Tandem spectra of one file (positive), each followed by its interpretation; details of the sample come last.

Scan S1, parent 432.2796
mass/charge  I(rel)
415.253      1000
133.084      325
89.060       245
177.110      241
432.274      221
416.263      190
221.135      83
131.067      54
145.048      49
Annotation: The ion is C18H42NO10+. This ion alone may not settle the call. It comes off at 2.0 min.
Fragment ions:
432.274 C18H42NO10+ precursor
415.253 C18H39O10+ loss of NH3
89.060 C4H9O2+

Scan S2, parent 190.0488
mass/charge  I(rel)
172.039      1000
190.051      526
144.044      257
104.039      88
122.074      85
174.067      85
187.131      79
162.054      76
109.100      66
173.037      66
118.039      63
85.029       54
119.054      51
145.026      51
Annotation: C10H8NO3+; most likely C10H7NO3 as [M+H]+. No structure assigned. It comes off at 2.0 min.
Fragment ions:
190.051 C10H8NO3+ precursor
172.039 C10H6NO2+ loss of H2O
162.054 C9H8NO2+ loss of CO
144.044 C9H6NO+ loss of CH2O2
85.029 C4H5O2+ loss of C6H3NO

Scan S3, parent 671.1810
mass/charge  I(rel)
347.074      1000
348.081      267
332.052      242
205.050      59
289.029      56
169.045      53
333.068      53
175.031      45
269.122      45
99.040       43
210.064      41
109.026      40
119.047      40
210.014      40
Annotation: C29H35O18+; most likely C29H34O18 as [M+H]+. No structure assigned. It comes off at 2.2 min.
Fragment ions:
347.074 C17H15O8+
269.122 C10H21O8+
205.050 C11H9O4+
Chance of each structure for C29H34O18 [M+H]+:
Limocitrin 3-O-sophoroside, COc1cc(-c2oc3c(OC)c(O)cc(O)c3c(=O)c2OC2OC(CO)C(O)C(O)C2OC2OC(CO)C(O)C(O)C2O)ccc1O: 7%
COc1cc(-c2oc3cc(O)c(OC)c(O)c3c(=O)c2OC2OC(COC3OC(CO)C(O)C(O)C3O)C(O)C(O)C2O)ccc1O: 4%
not listed: 89%

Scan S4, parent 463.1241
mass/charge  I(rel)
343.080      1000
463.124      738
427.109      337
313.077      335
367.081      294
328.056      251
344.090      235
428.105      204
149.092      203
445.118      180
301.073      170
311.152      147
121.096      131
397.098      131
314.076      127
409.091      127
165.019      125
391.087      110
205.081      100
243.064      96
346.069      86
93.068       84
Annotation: The ion is C22H23O11+. It comes off at 2.3 min.
Fragment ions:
463.124 C22H23O11+ precursor
409.091 C22H17O8+ loss of 3 H2O
367.081 C20H15O7+ loss of C2H8O4
343.080 C18H15O7+ loss of C4H8O4
313.077 C10H17O11+ loss of C12H6
243.064 C14H11O4+
165.019 C8H5O4+

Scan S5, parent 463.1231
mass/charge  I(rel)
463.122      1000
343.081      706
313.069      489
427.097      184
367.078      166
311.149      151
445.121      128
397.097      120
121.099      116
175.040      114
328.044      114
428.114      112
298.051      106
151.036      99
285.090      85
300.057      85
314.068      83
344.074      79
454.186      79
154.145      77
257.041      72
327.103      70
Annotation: The ion is C22H23O11+. It comes off at 2.3 min.
Fragment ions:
463.122 C22H23O11+ precursor
367.078 C20H15O7+ loss of C2H8O4
343.081 C18H15O7+ loss of C4H8O4
313.069 C17H13O6+ loss of C5H10O5
285.090 C20H13O2+ loss of C2H10O9
175.040 C10H7O3+
121.099 C9H13+

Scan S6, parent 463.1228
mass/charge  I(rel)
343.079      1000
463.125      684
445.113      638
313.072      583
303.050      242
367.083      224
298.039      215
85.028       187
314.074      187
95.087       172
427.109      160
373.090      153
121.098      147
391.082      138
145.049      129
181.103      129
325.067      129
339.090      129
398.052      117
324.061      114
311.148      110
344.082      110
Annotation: The ion is C22H23O11+. May be an in-source fragment. It comes off at 2.4 min.
Fragment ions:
463.125 C22H23O11+ precursor
445.113 C22H21O10+ loss of H2O
391.082 C22H15O7+ loss of H8O4
373.090 C19H17O8+ loss of C3H6O3
367.083 C20H15O7+ loss of C2H8O4
343.079 C18H15O7+ loss of C4H8O4
325.067 C18H13O6+ loss of C4H10O5
313.072 C17H13O6+ loss of C5H10O5
303.050 C15H11O7+ loss of C7H12O4
145.049 C6H9O4+
85.028 C4H5O2+

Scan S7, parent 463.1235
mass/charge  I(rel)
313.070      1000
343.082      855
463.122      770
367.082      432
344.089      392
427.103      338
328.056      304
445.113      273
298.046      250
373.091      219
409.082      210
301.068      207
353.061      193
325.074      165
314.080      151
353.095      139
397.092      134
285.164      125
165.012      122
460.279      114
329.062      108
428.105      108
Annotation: The ion is C22H23O11+. Likely class: Flavonoids. May be an in-source fragment. It comes off at 2.4 min.
Fragment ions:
463.122 C22H23O11+ precursor
445.113 C22H21O10+ loss of H2O
427.103 C22H19O9+ loss of 2 H2O
397.092 C21H17O8+ loss of CH6O3
373.091 C19H17O8+ loss of C3H6O3
367.082 C20H15O7+ loss of C2H8O4
343.082 C18H15O7+ loss of C4H8O4
329.062 C17H13O7+ loss of C5H10O4
325.074 C11H17O11+ loss of C11H6
313.070 C17H13O6+ loss of C5H10O5
301.068 C16H13O6+ loss of C6H10O5

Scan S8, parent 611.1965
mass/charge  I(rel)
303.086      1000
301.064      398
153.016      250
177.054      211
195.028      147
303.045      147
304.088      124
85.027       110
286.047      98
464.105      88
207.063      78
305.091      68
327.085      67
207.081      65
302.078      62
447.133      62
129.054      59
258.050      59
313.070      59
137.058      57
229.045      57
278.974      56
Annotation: [M+H]+ of C28H34O15: Hesperidin, COc1ccc(C2CC(=O)c3c(O)cc(OC4OC(COC5OC(C)C(O)C(O)C5O)C(O)C(O)C4O)cc3O2)cc1O, or an isomer much like it. It comes off at 2.4 min.
Fragment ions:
447.133 C15H27O15+ loss of C13H8
327.085 C18H15O6+
313.070 C17H13O6+
303.086 C16H15O6+
207.081 C15H11O+
207.063 C11H11O4+
195.028 C9H7O5+
177.054 C10H9O3+
153.016 C7H5O4+
137.058 C8H9O2+
129.054 C6H9O3+
85.027 C4H5O2+
Chance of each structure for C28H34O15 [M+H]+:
Neohesperidin, COc1ccc(C2CC(=O)c3c(O)cc(OC4OC(CO)C(O)C(O)C4OC4OC(C)C(O)C(O)C4O)cc3O2)cc1O: 27%
Hesperidin, COc1ccc(C2CC(=O)c3c(O)cc(OC4OC(COC5OC(C)C(O)C(O)C5O)C(O)C(O)C4O)cc3O2)cc1O: 13%
Clematin, COc1cc(C2CC(=O)c3c(O)cc(OC4OC(COC5OC(C)C(O)C(O)C5O)C(O)C(O)C4O)cc3O2)ccc1O: 5%
COc1cc(O)cc(C2CC(=O)c3c(O)cc(OC4OC(CO)C(O)C(O)C4OC4OC(C)C(O)C(O)C4O)cc3O2)c1: 4%
COc1ccc(C=CC(=O)c2c(O)cc(OC3OC(CO)C(O)C(O)C3OC3OC(C)C(O)C(O)C3O)cc2O)cc1O: 3%
not listed: 48%

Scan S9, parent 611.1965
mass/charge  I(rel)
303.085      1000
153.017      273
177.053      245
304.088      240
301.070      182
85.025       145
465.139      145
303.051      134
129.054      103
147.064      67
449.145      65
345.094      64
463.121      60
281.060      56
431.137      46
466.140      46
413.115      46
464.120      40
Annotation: C28H34O15, [M+H]+: Neohesperidin or an isomer (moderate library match). COc1ccc(C2CC(=O)c3c(O)cc(OC4OC(CO)C(O)C(O)C4OC4OC(C)C(O)C(O)C4O)cc3O2)cc1O The spectrum does not separate it from Hesperidin (COc1ccc(C2CC(=O)c3c(O)cc(OC4OC(COC5OC(C)C(O)C(O)C5O)C(O)C(O)C4O)cc3O2)cc1O). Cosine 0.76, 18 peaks. It comes off at 2.4 min.
Fragment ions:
465.139 C22H25O11+ loss of C6H10O4
431.137 C15H27O14+ loss of C13H8O
345.094 C18H17O7+
303.085 C16H15O6+
301.070 C16H13O6+
177.053 C10H9O3+
153.017 C7H5O4+
129.054 C6H9O3+

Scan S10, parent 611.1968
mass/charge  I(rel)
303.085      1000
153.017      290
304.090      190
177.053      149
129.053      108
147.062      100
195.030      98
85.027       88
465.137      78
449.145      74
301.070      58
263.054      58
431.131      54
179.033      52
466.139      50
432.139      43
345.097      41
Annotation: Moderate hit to Hesperidin, COc1ccc(C2CC(=O)c3c(O)cc(OC4OC(COC5OC(C)C(O)C(O)C5O)C(O)C(O)C4O)cc3O2)cc1O; C28H34O15 as [M+H]+. The formula is firmer than the structure. The spectrum does not separate it from 7-[(2-O-alpha-L-Rhamnopyranosyl-beta-D-glucopyranosyl)oxy]-4',5-dihydroxy-3'-methoxyflavanone (COc1cc(C2CC(=O)c3c(O)cc(OC4OC(CO)C(O)C(O)C4OC4OC(C)C(O)C(O)C4O)cc3O2)ccc1O). Belongs to Phenylpropanoids and polyketides > Flavonoids. It comes off at 2.5 min.
Fragment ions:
449.145 C22H25O10+ loss of C6H10O5
431.131 C22H23O9+ loss of C6H12O6
345.097 C18H17O7+
303.085 C16H15O6+
301.070 C16H13O6+
263.054 C13H11O6+
179.033 C9H7O4+
177.053 C10H9O3+
153.017 C7H5O4+
85.027 C4H5O2+

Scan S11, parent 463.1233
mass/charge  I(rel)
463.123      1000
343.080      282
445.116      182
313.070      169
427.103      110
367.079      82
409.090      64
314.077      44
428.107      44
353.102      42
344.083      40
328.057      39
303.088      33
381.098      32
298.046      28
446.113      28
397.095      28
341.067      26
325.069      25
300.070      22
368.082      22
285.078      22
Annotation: The ion is C22H23O11+. Likely class: Flavonoids. May be an in-source fragment. It comes off at 2.5 min.
Fragment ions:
463.123 C22H23O11+ precursor
427.103 C22H19O9+ loss of 2 H2O
409.090 C22H17O8+ loss of 3 H2O
381.098 C21H17O7+ loss of CH6O4
367.079 C20H15O7+ loss of C2H8O4
353.102 C20H17O6+ loss of C2H6O5
343.080 C18H15O7+ loss of C4H8O4
341.067 C18H13O7+ loss of C4H10O4
325.069 C18H13O6+ loss of C4H10O5
313.070 C17H13O6+ loss of C5H10O5

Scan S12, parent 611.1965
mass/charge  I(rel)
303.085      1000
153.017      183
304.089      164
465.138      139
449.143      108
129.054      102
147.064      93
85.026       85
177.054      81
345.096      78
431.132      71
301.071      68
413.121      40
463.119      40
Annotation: Level 2: Hesperidin | C28H34O15 | [M+H]+ | COc1ccc(C2CC(=O)c3c(O)cc(OC4OC(COC5OC(C)C(O)C(O)C5O)C(O)C(O)C4O)cc3O2)cc1O The spectrum does not separate it from 7-[(2-O-alpha-L-Rhamnopyranosyl-beta-D-glucopyranosyl)oxy]-4',5-dihydroxy-3'-methoxyflavanone (COc1cc(C2CC(=O)c3c(O)cc(OC4OC(CO)C(O)C(O)C4OC4OC(C)C(O)C(O)C4O)cc3O2)ccc1O). It comes off at 2.5 min.
Fragment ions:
465.138 C22H25O11+ loss of C6H10O4
449.143 C22H25O10+ loss of C6H10O5
431.132 C22H23O9+ loss of C6H12O6
413.121 C22H21O8+ loss of C6H14O7
345.096 C18H17O7+
303.085 C16H15O6+
177.054 C10H9O3+
153.017 C7H5O4+
147.064 C6H11O4+
129.054 C6H9O3+

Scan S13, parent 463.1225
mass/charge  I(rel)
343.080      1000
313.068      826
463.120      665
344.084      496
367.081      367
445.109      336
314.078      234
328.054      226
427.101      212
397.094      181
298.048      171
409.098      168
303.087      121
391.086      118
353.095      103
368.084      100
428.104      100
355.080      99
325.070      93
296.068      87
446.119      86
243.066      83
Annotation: The ion is C22H23O11+. Likely class: Flavonoids. May be an in-source fragment. It comes off at 2.5 min.
Fragment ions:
463.120 C22H23O11+ precursor
445.109 C22H21O10+ loss of H2O
427.101 C22H19O9+ loss of 2 H2O
397.094 C21H17O8+ loss of CH6O3
367.081 C20H15O7+ loss of C2H8O4
355.080 C19H15O7+ loss of C3H8O4
343.080 C18H15O7+ loss of C4H8O4
325.070 C18H13O6+ loss of C4H10O5
313.068 C17H13O6+ loss of C5H10O5
303.087 C16H15O6+ loss of C6H8O5
243.066 C14H11O4+

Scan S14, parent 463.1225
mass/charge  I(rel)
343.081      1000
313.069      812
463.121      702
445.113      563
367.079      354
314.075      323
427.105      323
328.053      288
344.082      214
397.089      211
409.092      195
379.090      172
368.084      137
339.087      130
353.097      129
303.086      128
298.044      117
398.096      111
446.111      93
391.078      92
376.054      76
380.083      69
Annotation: The ion is C22H23O11+. Likely class: Flavonoids. May be an in-source fragment. It comes off at 2.5 min.
Fragment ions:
463.121 C22H23O11+ precursor
445.113 C22H21O10+ loss of H2O
427.105 C22H19O9+ loss of 2 H2O
409.092 C22H17O8+ loss of 3 H2O
397.089 C21H17O8+ loss of CH6O3
391.078 C22H15O7+ loss of H8O4
367.079 C20H15O7+ loss of C2H8O4
343.081 C18H15O7+ loss of C4H8O4
339.087 C19H15O6+ loss of C3H8O5
313.069 C17H13O6+ loss of C5H10O5
303.086 C16H15O6+ loss of C6H8O5

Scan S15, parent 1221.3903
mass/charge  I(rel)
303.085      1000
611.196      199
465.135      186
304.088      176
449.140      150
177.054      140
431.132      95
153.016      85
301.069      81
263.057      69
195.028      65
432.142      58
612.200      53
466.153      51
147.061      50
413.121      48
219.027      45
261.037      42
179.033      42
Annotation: The ion is C56H69O30+. Likely class: Flavonoids. It comes off at 2.5 min.
Fragment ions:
431.132 C22H23O9+
413.121 C22H21O8+
303.085 C16H15O6+
301.069 C16H13O6+
261.037 C13H9O6+
219.027 C11H7O5+
195.028 C9H7O5+
179.033 C9H7O4+
177.054 C10H9O3+
Chance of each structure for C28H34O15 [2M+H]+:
Hesperidin, COc1ccc(C2CC(=O)c3c(O)cc(OC4OC(COC5OC(C)C(O)C(O)C5O)C(O)C(O)C4O)cc3O2)cc1O: 30%
Neohesperidin, COc1ccc(C2CC(=O)c3c(O)cc(OC4OC(CO)C(O)C(O)C4OC4OC(C)C(O)C(O)C4O)cc3O2)cc1O: 15%
Clematin, COc1cc(C2CC(=O)c3c(O)cc(OC4OC(COC5OC(C)C(O)C(O)C5O)C(O)C(O)C4O)cc3O2)ccc1O: 4%
not listed: 51%

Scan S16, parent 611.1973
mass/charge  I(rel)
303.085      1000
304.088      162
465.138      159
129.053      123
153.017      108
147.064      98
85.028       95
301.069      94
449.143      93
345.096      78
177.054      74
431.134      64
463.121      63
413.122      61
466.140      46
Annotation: Tentative: Hesperidin (C28H34O15, [M+H]+), COc1ccc(C2CC(=O)c3c(O)cc(OC4OC(COC5OC(C)C(O)C(O)C5O)C(O)C(O)C4O)cc3O2)cc1O, or a close isomer. The spectrum does not separate it from Neohesperidin (COc1ccc(C2CC(=O)c3c(O)cc(OC4OC(CO)C(O)C(O)C4OC4OC(C)C(O)C(O)C4O)cc3O2)cc1O). It comes off at 2.5 min.
Fragment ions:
465.138 C22H25O11+ loss of C6H10O4
449.143 C22H25O10+ loss of C6H10O5
431.134 C22H23O9+ loss of C6H12O6
413.122 C22H21O8+ loss of C6H14O7
345.096 C18H17O7+
303.085 C16H15O6+
177.054 C10H9O3+
153.017 C7H5O4+
147.064 C6H11O4+
129.053 C6H9O3+
85.028 C4H5O2+

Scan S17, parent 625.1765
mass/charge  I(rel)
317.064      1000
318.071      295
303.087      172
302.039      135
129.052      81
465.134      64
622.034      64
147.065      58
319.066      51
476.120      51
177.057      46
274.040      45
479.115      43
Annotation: The ion is C28H33O16+. Likely class: Flavonoids. It comes off at 2.5 min.
Fragment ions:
479.115 C22H23O12+ loss of C6H10O4
465.134 C22H25O11+ loss of C6H8O5
319.066 C12H15O10+
317.064 C16H13O7+
303.087 C16H15O6+
147.065 C6H11O4+

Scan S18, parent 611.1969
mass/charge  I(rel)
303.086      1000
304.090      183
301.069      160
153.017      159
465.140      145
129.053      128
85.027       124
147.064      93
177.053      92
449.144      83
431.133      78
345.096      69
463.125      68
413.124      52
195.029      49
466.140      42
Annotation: Formula C28H34O15, ion [M+H]+. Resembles Hesperidin (C1(c2ccc(OC)c(O)c2)CC(=O)c2c(O)cc(OC3OC(COC4OC(C)C(O)C(O)C4O)C(O)C(O)C3O)cc2O1) but not peak for peak; possibly an isomer. Could also be 7-[(2-O-alpha-L-Rhamnopyranosyl-beta-D-glucopyranosyl)oxy]-4',5-dihydroxy-3'-methoxyflavanone (COc1cc(C2CC(=O)c3c(O)cc(OC4OC(CO)C(O)C(O)C4OC4OC(C)C(O)C(O)C4O)cc3O2)ccc1O). (Phenylpropanoids and polyketides > Flavonoids). It comes off at 2.6 min.
Fragment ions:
465.140 C22H25O11+ loss of C6H10O4
449.144 C22H25O10+ loss of C6H10O5
431.133 C22H23O9+ loss of C6H12O6
413.124 C22H21O8+ loss of C6H14O7
345.096 C18H17O7+
303.086 C16H15O6+
195.029 C9H7O5+
177.053 C10H9O3+
153.017 C7H5O4+
147.064 C6H11O4+
129.053 C6H9O3+
85.027 C4H5O2+

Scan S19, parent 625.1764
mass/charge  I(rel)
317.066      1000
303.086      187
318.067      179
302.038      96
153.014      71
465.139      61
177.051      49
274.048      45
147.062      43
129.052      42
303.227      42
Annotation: The ion is C28H33O16+. Likely class: Flavonoids. It comes off at 2.6 min.
Fragment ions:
465.139 C22H25O11+ loss of C6H8O5
317.066 C16H13O7+
303.086 C16H15O6+

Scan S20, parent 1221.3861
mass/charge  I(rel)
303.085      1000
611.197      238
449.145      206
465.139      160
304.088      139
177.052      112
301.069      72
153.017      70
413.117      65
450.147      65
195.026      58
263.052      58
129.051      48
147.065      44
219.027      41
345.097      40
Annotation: The ion is C56H69O30+. Likely class: Flavonoids. It comes off at 2.6 min.
Fragment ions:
465.139 C22H25O11+
449.145 C22H25O10+
413.117 C29H17O3+
345.097 C18H17O7+
303.085 C16H15O6+
301.069 C16H13O6+
263.052 C13H11O6+
219.027 C11H7O5+
153.017 C7H5O4+
147.065 C6H11O4+
Chance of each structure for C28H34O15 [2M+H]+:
Hesperidin, COc1ccc(C2CC(=O)c3c(O)cc(OC4OC(COC5OC(C)C(O)C(O)C5O)C(O)C(O)C4O)cc3O2)cc1O: 30%
Neohesperidin, COc1ccc(C2CC(=O)c3c(O)cc(OC4OC(CO)C(O)C(O)C4OC4OC(C)C(O)C(O)C4O)cc3O2)cc1O: 15%
Clematin, COc1cc(C2CC(=O)c3c(O)cc(OC4OC(COC5OC(C)C(O)C(O)C5O)C(O)C(O)C4O)cc3O2)ccc1O: 4%
not listed: 51%

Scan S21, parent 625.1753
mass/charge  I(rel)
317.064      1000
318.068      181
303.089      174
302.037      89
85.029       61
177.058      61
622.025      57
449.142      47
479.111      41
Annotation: The ion is C28H33O16+. Likely class: Flavonoids. It comes off at 2.6 min.
Fragment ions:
449.142 C22H25O10+ loss of C6H8O6
317.064 C16H13O7+
85.029 C4H5O2+

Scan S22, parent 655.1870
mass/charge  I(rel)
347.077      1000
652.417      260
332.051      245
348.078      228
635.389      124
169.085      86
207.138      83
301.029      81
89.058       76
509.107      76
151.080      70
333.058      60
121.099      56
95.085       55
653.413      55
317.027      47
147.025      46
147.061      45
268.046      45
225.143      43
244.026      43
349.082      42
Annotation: The ion is C29H35O17+. Likely class: Flavonoids. It comes off at 2.6 min.
Fragment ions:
509.107 C26H21O11+ loss of C3H14O6
347.077 C17H15O8+
333.058 C16H13O8+
317.027 C15H9O8+
207.138 C13H19O2+
169.085 C9H13O3+
95.085 C7H11+

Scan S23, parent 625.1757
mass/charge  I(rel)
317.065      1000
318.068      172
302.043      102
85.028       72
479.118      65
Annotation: Putatively isorhamnetin-3-O-rutinoside (C28H32O16, [M+H]+): COc1cc(-c2oc3cc(O)cc(O)c3c(=O)c2OC2OC(COC3OC(C)C(O)C(O)C3O)C(O)C(O)C2O)ccc1O Alternative with the same formula: Isorhamnetin 3-O-neohesperidoside (COc1cc(-c2oc3cc(O)cc(O)c3c(=O)c2OC2OC(CO)C(O)C(O)C2OC2OC(C)C(O)C(O)C2O)ccc1O). (Phenylpropanoids and polyketides > Flavonoids). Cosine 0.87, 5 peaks. It comes off at 2.6 min.
Fragment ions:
479.118 C22H23O12+ loss of C6H10O4
317.065 C16H13O7+
85.028 C4H5O2+

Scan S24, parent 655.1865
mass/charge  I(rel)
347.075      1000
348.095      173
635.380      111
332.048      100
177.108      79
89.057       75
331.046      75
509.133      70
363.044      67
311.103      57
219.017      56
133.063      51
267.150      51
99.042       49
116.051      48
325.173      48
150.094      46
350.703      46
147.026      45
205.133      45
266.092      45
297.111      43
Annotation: The ion is C29H35O17+. It comes off at 2.7 min.
Fragment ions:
347.075 C17H15O8+
331.046 C16H11O8+
297.111 C18H17O4+
133.063 C9H9O+

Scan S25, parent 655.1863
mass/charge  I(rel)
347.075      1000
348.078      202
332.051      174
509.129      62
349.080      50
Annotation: The ion is C29H35O17+. Likely class: Flavonoids. It comes off at 2.7 min.
Fragment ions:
509.129 C23H25O13+ loss of C6H10O4
347.075 C17H15O8+

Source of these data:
Sample origin: Citrus sinensis
Acquired on: maXis 4G
Study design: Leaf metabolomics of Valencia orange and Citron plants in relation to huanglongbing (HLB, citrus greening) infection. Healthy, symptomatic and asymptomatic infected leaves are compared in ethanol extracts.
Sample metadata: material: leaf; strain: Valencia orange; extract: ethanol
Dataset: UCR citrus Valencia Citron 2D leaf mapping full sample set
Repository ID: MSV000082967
